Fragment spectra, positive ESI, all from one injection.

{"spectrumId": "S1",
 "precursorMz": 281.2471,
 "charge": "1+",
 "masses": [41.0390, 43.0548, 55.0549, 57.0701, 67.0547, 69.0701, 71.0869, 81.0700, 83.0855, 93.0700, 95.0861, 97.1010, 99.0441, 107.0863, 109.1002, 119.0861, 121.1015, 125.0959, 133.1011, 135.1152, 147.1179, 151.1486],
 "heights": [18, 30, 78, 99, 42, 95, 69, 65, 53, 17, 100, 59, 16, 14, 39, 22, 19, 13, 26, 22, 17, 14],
 "ann": ["C3H5+", "C3H7+", "C4H7+", "C4H9+", "C5H7+", "C5H9+", "", "C6H9+", "C6H11+", "C7H9+", "C7H11+", "C7H13+", "C5H7O2+", "C8H11+", "C8H13+", "C9H11+", "C9H13+", "C8H13O+", "C10H13+", "", "", "C11H19+"]}
The ion is C18H33O2+. Likely class: Fatty Acyls.

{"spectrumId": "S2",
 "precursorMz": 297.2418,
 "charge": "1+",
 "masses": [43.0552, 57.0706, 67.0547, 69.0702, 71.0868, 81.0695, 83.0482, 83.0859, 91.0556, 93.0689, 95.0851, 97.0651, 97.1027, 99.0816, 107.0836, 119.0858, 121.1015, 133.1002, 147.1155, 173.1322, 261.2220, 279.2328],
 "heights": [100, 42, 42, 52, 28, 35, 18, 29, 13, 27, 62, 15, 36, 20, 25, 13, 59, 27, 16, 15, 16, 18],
 "ann": ["C3H7+", "C4H9+", "C5H7+", "C5H9+", "", "C6H9+", "C5H7O+", "C6H11+", "", "C7H9+", "C7H11+", "C6H9O+", "", "", "", "C9H11+", "C9H13+", "C10H13+", "C11H15+", "", "C18H29O+", "C18H31O2+"]}
The ion is C18H33O3+.

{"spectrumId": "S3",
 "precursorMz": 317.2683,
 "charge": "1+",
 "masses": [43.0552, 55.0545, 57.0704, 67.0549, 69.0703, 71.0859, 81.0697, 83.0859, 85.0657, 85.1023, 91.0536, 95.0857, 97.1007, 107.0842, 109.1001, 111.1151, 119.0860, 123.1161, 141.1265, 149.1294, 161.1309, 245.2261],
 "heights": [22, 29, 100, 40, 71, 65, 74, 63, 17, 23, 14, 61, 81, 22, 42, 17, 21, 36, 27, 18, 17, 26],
 "ann": ["", "C4H7+", "C4H9+", "C5H7+", "C5H9+", "C5H11+", "C6H9+", "C6H11+", "", "", "", "C7H11+", "C7H13+", "", "C8H13+", "", "", "", "", "", "", ""]}
Level 3: C18H36O4 | [M+H]+ | 9,10-Dihydroxystearic acid or isomer | CCCCCCCCC(O)C(O)CCCCCCCC(=O)O Lipid shorthand: FA 18:0;O2. The spectrum does not place double bonds or branches.

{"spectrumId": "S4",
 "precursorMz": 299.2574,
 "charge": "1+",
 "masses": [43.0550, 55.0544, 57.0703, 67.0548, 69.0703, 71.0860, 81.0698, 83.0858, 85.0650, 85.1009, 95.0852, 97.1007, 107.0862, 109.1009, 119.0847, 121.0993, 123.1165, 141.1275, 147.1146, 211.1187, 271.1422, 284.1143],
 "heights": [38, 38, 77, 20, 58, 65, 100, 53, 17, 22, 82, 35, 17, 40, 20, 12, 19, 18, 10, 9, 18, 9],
 "ann": ["C3H7+", "C4H7+", "C4H9+", "C5H7+", "C5H9+", "C5H11+", "C6H9+", "C6H11+", "C5H9O+", "C6H13+", "C7H11+", "C7H13+", "C8H11+", "C8H13+", "C9H11+", "", "C9H15+", "C9H17O+", "", "", "", ""]}
The ion is C18H35O3+. Likely class: Fatty Acyls.

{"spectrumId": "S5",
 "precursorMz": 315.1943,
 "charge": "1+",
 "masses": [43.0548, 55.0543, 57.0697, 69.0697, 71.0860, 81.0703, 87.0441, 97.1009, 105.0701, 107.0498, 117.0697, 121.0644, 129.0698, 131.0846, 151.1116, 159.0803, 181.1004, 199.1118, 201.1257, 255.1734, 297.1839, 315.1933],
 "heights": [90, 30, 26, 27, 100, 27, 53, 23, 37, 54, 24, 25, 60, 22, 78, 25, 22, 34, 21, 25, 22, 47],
 "ann": ["C3H7+", "C4H7+", "C4H9+", "C5H9+", "C5H11+", "C6H9+", "C4H7O2+", "C7H13+", "C8H9+", "C7H7O+", "C9H9+", "C8H9O+", "C10H9+", "C10H11+", "C10H15O+", "C11H11O+", "C14H13+", "C14H15O+", "C14H17O+", "C18H23O+", "C20H25O2+", "C20H27O3+ (precursor)"]}
The ion is C20H27O3+.

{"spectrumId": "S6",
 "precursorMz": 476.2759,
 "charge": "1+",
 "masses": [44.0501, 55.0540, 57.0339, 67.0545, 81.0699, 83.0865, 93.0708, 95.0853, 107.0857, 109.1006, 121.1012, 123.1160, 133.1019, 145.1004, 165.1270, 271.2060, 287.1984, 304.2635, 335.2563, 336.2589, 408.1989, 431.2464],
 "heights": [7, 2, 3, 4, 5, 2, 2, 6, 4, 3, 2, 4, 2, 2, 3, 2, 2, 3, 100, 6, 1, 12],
 "ann": ["C2H6N+", "", "", "C5H7+", "C6H9+", "", "", "C7H11+", "C8H11+", "", "", "C9H15+", "", "", "", "", "", "", "C21H35O3+", "", "", ""]}
Level 3: LPE 18:3 | C23H42NO7P | [M+H]+.

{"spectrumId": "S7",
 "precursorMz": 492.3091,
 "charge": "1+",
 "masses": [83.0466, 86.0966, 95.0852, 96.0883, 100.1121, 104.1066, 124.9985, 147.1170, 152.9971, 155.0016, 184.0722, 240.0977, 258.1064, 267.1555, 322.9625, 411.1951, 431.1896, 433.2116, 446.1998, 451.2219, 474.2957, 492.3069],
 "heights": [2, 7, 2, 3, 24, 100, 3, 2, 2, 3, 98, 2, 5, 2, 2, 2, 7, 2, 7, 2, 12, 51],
 "ann": ["", "C5H12N+", "", "", "C6H14N+", "C5H14NO+", "", "", "", "", "C5H15NO4P+", "", "", "", "", "", "", "", "", "", "C24H45NO6P+", "C24H47NO7P+ (precursor)"]}
Level 3: LPC 16:2 | C24H46NO7P | [M+H]+.

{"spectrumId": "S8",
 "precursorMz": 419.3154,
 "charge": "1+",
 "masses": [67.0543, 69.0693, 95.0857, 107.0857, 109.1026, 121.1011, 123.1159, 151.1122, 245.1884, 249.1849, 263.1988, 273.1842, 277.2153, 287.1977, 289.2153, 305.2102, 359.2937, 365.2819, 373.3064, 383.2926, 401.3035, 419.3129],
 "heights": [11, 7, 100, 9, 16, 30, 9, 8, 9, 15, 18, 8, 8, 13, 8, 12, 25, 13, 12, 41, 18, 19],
 "ann": ["C5H7+", "C5H9+", "C7H11+", "C8H11+", "", "C9H13+", "C9H15+", "C10H15O+", "C17H25O+", "C16H25O2+", "C17H27O2+", "C18H25O2+", "C18H29O2+", "C19H27O2+", "C19H29O2+", "C19H29O3+", "C24H39O2+", "C26H37O+", "C25H41O2+", "C26H39O2+", "C26H41O3+", "C26H43O4+ (precursor)"]}
The ion is C26H43O4+.

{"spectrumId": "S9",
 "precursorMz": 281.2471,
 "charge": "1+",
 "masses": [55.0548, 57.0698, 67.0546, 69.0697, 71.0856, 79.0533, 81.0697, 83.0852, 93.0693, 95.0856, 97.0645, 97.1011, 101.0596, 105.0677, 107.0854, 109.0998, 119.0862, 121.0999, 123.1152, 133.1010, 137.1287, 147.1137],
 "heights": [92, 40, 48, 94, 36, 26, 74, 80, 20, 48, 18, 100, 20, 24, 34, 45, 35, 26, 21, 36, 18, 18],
 "ann": ["C4H7+", "C4H9+", "C5H7+", "C5H9+", "C5H11+", "C6H7+", "C6H9+", "C6H11+", "C7H9+", "C7H11+", "C6H9O+", "C7H13+", "C5H9O2+", "", "C8H11+", "C8H13+", "C9H11+", "C9H13+", "", "C10H13+", "", ""]}
The ion is C18H33O2+. Likely class: Fatty Acyls.

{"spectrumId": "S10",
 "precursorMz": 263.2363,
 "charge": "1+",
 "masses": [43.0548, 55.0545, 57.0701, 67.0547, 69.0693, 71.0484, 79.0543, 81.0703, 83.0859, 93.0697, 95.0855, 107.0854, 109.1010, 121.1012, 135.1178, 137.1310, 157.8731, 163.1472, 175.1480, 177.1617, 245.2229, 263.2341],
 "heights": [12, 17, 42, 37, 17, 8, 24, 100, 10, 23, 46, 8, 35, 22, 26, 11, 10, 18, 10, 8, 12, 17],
 "ann": ["C3H7+", "C4H7+", "C4H9+", "C5H7+", "C5H9+", "C4H7O+", "C6H7+", "C6H9+", "C6H11+", "C7H9+", "C7H11+", "C8H11+", "C8H13+", "C9H13+", "C10H15+", "C10H17+", "", "C12H19+", "C13H19+", "", "", "C18H31O+ (precursor)"]}
The ion is C18H31O+.

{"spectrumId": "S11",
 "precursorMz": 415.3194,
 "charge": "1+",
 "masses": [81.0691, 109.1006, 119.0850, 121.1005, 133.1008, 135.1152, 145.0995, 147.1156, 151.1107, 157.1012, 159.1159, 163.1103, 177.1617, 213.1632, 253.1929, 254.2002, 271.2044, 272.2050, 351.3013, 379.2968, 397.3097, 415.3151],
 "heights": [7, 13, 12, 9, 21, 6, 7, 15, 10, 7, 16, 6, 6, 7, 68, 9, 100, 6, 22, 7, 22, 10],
 "ann": ["C6H9+", "C8H13+", "C9H11+", "C9H13+", "C10H13+", "", "", "C11H15+", "C10H15O+", "C12H13+", "C12H15+", "C11H15O+", "", "C16H21+", "C19H25+", "", "C19H27O+", "", "C26H39+", "C27H39O+", "C27H41O2+", "C27H43O3+ (precursor)"]}
C27H43O3+; most likely C27H42O3 as [M+H]+. No structure assigned.
Chance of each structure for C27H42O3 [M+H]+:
29% Pseudodiosgenin, CC1=C(CCC(C)CO)OC2CC3C4CC=C5CC(O)CCC5(C)C4CCC3(C)C12
17% diosgenin, CC1CCC2(OC1)OC1CC3C4CC=C5CC(O)CCC5(C)C4CCC3(C)C1C2C
14% CC(C)CCCC1C(=O)OCC23CCC4C(CC=C5CC(O)CCC54C)C2CCC13
4% CC1CCC2(OC1)OC1CC3C4CC=C5CC(O)CCC5(C)C4CCC3C1(C)C2C
36% none of these

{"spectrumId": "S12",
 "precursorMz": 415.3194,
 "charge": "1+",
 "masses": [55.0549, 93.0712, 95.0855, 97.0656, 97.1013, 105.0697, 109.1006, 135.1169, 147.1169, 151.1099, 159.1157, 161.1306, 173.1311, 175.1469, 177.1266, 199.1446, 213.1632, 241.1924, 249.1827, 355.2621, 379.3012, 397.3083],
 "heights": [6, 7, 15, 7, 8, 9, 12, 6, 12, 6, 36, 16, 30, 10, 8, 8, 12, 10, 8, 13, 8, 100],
 "ann": ["C4H7+", "", "C7H11+", "C6H9O+", "C7H13+", "C8H9+", "C8H13+", "C10H15+", "C11H15+", "", "C12H15+", "", "C13H17+", "C13H19+", "C12H17O+", "", "C16H21+", "", "C16H25O2+", "C24H35O2+", "C27H39O+", "C27H41O2+"]}
The ion is C27H43O3+. Likely class: Steroids and steroid derivatives.

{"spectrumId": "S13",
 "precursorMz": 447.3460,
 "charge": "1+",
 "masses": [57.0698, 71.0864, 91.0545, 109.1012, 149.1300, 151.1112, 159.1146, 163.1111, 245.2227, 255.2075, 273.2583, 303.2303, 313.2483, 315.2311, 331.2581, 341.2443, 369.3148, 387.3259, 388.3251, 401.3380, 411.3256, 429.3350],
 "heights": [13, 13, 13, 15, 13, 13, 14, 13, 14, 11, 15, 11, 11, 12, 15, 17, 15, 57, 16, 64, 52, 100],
 "ann": ["C4H9+", "C5H11+", "C7H7+", "C8H13+", "", "C10H15O+", "", "C11H15O+", "", "", "C20H33+", "C20H31O2+", "", "C21H31O2+", "", "", "C26H41O+", "C26H43O2+", "", "C27H45O2+", "C28H43O2+", "C28H45O3+"]}
The ion is C28H47O4+.

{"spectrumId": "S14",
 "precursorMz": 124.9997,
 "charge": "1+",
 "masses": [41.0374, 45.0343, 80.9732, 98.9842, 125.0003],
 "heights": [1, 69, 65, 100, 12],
 "ann": ["", "C2H5O+", "H2O3P+", "H4O4P+", "C2H6O4P+ (precursor)"]}
The ion is C2H6O4P+. May be an in-source fragment.

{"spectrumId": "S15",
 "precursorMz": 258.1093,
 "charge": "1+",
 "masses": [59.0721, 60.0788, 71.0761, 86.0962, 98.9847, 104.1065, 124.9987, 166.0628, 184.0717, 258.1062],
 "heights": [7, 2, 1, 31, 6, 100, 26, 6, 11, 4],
 "ann": ["", "", "", "C5H12N+", "H4O4P+", "C5H14NO+", "C2H6O4P+", "C5H13NO3P+", "C5H15NO4P+", ""]}
Glycero-3-phosphocholine, C8H20NO6P, [M+H]+, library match (level 2). SMILES O=P([O-])(OCC[N+](C)(C)C)OCC(O)CO.

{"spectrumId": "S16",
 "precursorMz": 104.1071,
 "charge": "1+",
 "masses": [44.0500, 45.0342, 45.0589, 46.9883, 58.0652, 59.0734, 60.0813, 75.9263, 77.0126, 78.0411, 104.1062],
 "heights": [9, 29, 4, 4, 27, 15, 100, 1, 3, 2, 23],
 "ann": ["C2H6N+", "C2H5O+", "", "", "C3H8N+ dimethyliminium", "", "C3H10N+ protonated trimethylamine", "", "", "", "C5H14NO+ (precursor)"]}
Putatively Choline (C5H14NO, [M]+): C[N+](C)(C)CCO. (Organic nitrogen compounds > Organonitrogen compounds).

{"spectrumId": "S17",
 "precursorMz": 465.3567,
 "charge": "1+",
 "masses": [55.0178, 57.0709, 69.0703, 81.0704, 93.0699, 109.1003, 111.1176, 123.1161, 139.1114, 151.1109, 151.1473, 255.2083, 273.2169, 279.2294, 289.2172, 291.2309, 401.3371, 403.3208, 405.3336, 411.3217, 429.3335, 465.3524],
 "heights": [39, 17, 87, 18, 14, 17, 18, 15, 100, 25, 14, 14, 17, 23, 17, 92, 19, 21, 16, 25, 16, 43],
 "ann": ["C3H3O+", "C4H9+", "C5H9+", "C6H9+", "C7H9+", "C8H13+", "C8H15+", "C9H15+", "C9H15O+", "C10H15O+", "C11H19+", "C19H27+", "", "C18H31O2+", "C19H29O2+", "C19H31O2+", "", "C26H43O3+", "C26H45O3+", "C28H43O2+", "C28H45O3+", "C28H49O5+ (precursor)"]}
Ion formula probably C28H49O5+.

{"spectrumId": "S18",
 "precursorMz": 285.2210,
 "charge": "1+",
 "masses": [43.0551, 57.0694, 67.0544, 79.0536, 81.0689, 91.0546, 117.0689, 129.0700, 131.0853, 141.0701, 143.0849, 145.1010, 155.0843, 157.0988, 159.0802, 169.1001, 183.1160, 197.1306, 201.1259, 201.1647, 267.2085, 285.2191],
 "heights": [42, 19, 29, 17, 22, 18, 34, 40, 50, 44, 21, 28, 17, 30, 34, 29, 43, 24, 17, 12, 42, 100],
 "ann": ["C3H7+", "C4H9+", "C5H7+", "C6H7+", "C6H9+", "C7H7+", "C9H9+", "C10H9+", "C10H11+", "C11H9+", "C11H11+", "C11H13+", "C12H11+", "", "C11H11O+", "C13H13+", "C14H15+", "C15H17+", "C14H17O+", "C15H21+", "C20H27+", "C20H29O+ (precursor)"]}
The ion is C20H29O+.

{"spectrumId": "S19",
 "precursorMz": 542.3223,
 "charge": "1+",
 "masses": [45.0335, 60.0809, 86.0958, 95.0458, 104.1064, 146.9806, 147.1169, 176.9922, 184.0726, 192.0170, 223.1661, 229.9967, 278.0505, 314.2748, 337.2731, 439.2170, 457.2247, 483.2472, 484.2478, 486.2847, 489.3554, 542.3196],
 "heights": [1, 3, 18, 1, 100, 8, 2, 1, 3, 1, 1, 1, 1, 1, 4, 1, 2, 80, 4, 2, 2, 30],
 "ann": ["", "", "C5H12N+", "", "C5H14NO+", "C2H5NaO4P+", "", "", "", "", "", "", "", "", "", "", "", "C23H41NaO7P+", "", "", "", "C26H50NNaO7P+ (precursor)"]}
C26H50NNaO7P+; most likely C26H50NO7P as [M+Na]+. No structure assigned. Likely class: Glycerophospholipids.

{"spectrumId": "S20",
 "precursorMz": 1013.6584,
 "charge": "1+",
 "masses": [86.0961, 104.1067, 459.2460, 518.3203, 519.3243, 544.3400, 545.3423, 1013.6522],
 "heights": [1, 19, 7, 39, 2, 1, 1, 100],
 "ann": ["", "C5H14NO+", "", "", "", "", "", "C48H100N2NaO14P2+ (precursor)"]}
The ion is C48H100N2NaO14P2+.

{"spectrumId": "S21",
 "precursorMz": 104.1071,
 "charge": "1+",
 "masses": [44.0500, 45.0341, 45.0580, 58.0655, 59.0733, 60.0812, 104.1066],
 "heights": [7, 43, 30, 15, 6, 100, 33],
 "ann": ["C2H6N+", "C2H5O+", "", "C3H8N+", "", "C3H10N+", "C5H14NO+ (precursor)"]}
The ion is C5H14NO+.

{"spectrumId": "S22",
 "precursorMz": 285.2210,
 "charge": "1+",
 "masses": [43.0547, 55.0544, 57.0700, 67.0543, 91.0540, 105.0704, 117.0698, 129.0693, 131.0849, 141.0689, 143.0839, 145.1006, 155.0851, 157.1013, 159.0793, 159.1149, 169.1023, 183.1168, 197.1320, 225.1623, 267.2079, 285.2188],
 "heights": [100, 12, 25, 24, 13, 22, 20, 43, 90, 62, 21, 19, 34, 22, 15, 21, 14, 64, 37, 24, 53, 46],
 "ann": ["C3H7+", "C4H7+", "C4H9+", "C5H7+", "C7H7+", "C8H9+", "C9H9+", "C10H9+", "C10H11+", "C11H9+", "", "C11H13+", "C12H11+", "C12H13+", "C11H11O+", "", "", "C14H15+", "C15H17+", "C17H21+", "", "C20H29O+ (precursor)"]}
The ion is C20H29O+.

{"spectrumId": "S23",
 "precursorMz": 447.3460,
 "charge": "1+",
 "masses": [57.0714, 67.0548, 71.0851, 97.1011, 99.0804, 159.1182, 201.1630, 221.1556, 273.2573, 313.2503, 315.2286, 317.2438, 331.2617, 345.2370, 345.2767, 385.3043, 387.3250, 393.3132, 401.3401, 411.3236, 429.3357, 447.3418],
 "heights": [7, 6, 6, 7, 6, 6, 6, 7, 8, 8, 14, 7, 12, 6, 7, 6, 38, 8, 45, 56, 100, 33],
 "ann": ["", "C5H7+", "C5H11+", "C7H13+", "C6H11O+", "", "C15H21+", "", "C20H33+", "C22H33O+", "C21H31O2+", "", "C22H35O2+", "", "C23H37O2+", "", "C26H43O2+", "C28H41O+", "C27H45O2+", "C28H43O2+", "C28H45O3+", "C28H47O4+ (precursor)"]}
The ion is C28H47O4+.

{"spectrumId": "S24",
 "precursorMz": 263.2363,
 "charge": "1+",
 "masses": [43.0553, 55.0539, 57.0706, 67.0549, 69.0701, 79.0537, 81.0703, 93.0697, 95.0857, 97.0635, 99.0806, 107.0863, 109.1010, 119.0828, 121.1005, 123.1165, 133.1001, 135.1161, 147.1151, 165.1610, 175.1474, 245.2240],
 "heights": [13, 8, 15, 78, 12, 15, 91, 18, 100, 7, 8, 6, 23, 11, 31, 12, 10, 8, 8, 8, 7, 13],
 "ann": ["C3H7+", "C4H7+", "C4H9+", "C5H7+", "C5H9+", "C6H7+", "C6H9+", "C7H9+", "C7H11+", "C6H9O+", "C6H11O+", "C8H11+", "C8H13+", "", "C9H13+", "C9H15+", "C10H13+", "C10H15+", "", "", "C13H19+", "C18H29+"]}
The ion is C18H31O+. Likely class: Fatty Acyls.

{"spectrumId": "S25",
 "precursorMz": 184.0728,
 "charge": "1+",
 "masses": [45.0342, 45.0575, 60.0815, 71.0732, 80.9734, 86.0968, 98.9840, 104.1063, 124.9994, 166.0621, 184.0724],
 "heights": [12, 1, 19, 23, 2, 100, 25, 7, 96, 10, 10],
 "ann": ["C2H5O+", "", "C3H10N+", "", "", "C5H12N+", "H4O4P+", "C5H14NO+", "C2H6O4P+", "C5H13NO3P+", "C5H15NO4P+ (precursor)"]}
The ion is C5H15NO4P+.

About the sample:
Sample origin: Homo sapiens
Acquired on: 6545 Q-TOF LC/MS
Title: Metabolomics Workbench ST001753 - GNPS Modifying Chromatography Conditions for Improved Unknown Feature Identification in Untargeted Metabolomics
Keywords: GNPS
